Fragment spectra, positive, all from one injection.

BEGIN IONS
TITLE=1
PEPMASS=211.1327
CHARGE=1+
147.1165 100 C11H15+ (CH2O2 + H2O lost)
179.1063 47 C11H15O2+ (CH4O lost)
57.0701 44 C4H9+
105.0697 42 C8H9+
123.0438 41 C7H7O2+ (C5H12O lost)
193.1219 41 C12H17O2+ (H2O lost)
165.1271 34 C11H17O+ (CH2O2 lost)
133.1009 28 C10H13+ (C2H6O3 lost)
81.0697 28 C6H9+
151.1114 24 C10H15O+ (C2H4O2 lost)
END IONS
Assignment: Composition C12H19O3+; not identified further. Observed at 8.6 min.

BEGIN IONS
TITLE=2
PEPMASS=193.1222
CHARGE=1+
147.1166 100 C11H15+ (CH2O2 lost)
193.1220 57 C12H17O2+ precursor
105.0697 47 C8H9+ (C4H8O2 lost)
133.1010 37 C10H13+ (C2H4O2 lost)
119.0853 36 C9H11+ (C3H6O2 lost)
165.1272 33 C11H17O+ (CO lost)
175.1116 23 C12H15O+ (H2O lost)
175.1478 17
107.0853 15 C8H11+ (C4H6O2 lost)
81.0697 15 C6H9+
END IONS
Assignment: Composition C12H17O2+; not identified further. Observed at 8.6 min.

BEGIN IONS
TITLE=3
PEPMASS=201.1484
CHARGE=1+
123.1166 100 C9H15+ (C2H6O3 lost)
81.0697 40 C6H9+
187.1326 33 C10H19O3+ (CH2 lost)
133.1010 31 C10H13+ (CH8O3 lost)
83.0854 25 C6H11+
93.0696 15 C7H9+
67.0543 11 C5H7+
59.0493 10 C3H7O+
151.1115 10 C10H15O+ (CH6O2 lost)
71.0491 8 C4H7O+
END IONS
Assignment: Ion C11H21O3+, likely [M+H]+ of C11H20O3; structure open. Class: Fatty Acyls. Observed at 8.6 min.
Candidates for C11H20O3 [M+H]+, with the chance of each: 0.43 Methyl 9-oxodecanoate, COC(=O)CCCCCCCC(C)=O; 0.05 methyl (2S,4S,6R)-2,4,6-trimethyl-7-oxoheptanoate, COC(=O)C(C)CC(C)CC(C)C=O; 0.52 none of these

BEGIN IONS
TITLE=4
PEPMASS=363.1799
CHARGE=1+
363.1779 100 C20H27O6+ precursor
285.1479 44 C18H21O3+ (C2H6O3 lost)
303.1582 39 C18H23O4+ (C2H4O2 lost)
345.1685 37 C20H25O5+ (H2O lost)
331.1533 37 C19H23O5+ (CH4O lost)
257.1531 31 C17H21O2+
243.1379 28 C16H19O2+
271.1324 28 C17H19O3+ (C3H8O3 lost)
317.1737 27 C19H25O4+ (CH2O2 lost)
313.1425 25 C19H21O4+ (CH6O2 lost)
END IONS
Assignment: Ion C20H27O6+, likely [M+H]+ of C20H26O6; structure open. Observed at 8.6 min.

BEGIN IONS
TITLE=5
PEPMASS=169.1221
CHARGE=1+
81.0697 100 C6H9+ (C4H8O2 lost)
123.1165 67 C9H15+ (CH2O2 lost)
83.0853 25 C6H11+ (C4H6O2 lost)
67.0543 22 C5H7+
109.0646 18 C7H9O+ (C3H8O lost)
55.0545 16 C4H7+
93.0697 15 C7H9+ (C3H8O2 lost)
71.0491 13 C4H7O+ (C6H10O lost)
133.1009 10 C10H13+ (2 H2O lost)
109.1010 10 C8H13+ (C2H4O2 lost)
END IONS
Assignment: Composition C10H17O2+; not identified further. Possibly formed in the source. Observed at 8.7 min.

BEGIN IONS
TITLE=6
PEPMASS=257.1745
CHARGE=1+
225.1480 100 C13H21O3+ (CH4O lost)
207.1376 62 C13H19O2+ (CH6O2 lost)
95.0489 43 C6H7O+
197.1531 16 C12H21O2+ (C2H4O2 lost)
147.1165 10 C11H15+
99.0439 9 C5H7O2+
189.1270 8 C13H17O+ (CH8O3 lost)
81.0697 7 C6H9+
119.0853 7 C9H11+
109.0646 6 C7H9O+
END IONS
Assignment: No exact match. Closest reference: a known compound, CCCCCCC1OC23OC1CCC2CCC(O)C3O ([M+H]+ 285.2060), shifted by -28.0313 (-C2H4). So [M+H]+ of C14H24O4. The formula is firmer than the structure. Observed at 8.7 min.

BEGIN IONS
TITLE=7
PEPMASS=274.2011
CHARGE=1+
225.1479 100 C13H21O3+ (CH7NO lost)
197.1532 33 C12H21O2+ (C2H7NO2 lost)
207.1376 26 C13H19O2+ (CH9NO2 lost)
95.0489 11 C6H7O+
179.1425 6 C12H19O+ (C2H9NO3 lost)
239.1635 6 C14H23O3+ (H2O + NH3 lost)
57.0336 5 C3H5O+
161.1320 5 C12H17+
125.0960 5 C8H13O+
151.1115 4
END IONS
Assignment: Ion C14H28NO4+, likely [M+NH4]+ of C14H24O4; structure open. Observed at 8.7 min.

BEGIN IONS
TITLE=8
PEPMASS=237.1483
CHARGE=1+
111.0438 100
167.1426 82
237.1458 76 C14H21O3+ precursor
177.1269 65 C12H17O+ (C2H4O2 lost)
107.0853 51 C8H11+
123.0801 51 C8H11O+
121.1009 49 C9H13+
177.0907 49
83.0489 46 C5H7O+
159.1165 46 C12H15+ (C2H6O3 lost)
END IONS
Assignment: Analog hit: Dihydroartemisinin | CC1CCC2C(C)C(O)OC3OC4(C)CCC1C32OO4 | [M+H-2H2O]+ | delta -12.0000 | -C. That gives C14H21O3+. The scaffold is a hypothesis. Observed at 8.7 min.

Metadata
Source given for the study: environmental samples
Preparation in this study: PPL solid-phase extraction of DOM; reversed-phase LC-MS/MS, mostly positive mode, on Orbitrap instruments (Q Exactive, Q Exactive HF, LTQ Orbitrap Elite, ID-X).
Extract: PPL solid-phase extraction
Material: algae extract 5% in marine DOM
Method: laboratory 16
Title: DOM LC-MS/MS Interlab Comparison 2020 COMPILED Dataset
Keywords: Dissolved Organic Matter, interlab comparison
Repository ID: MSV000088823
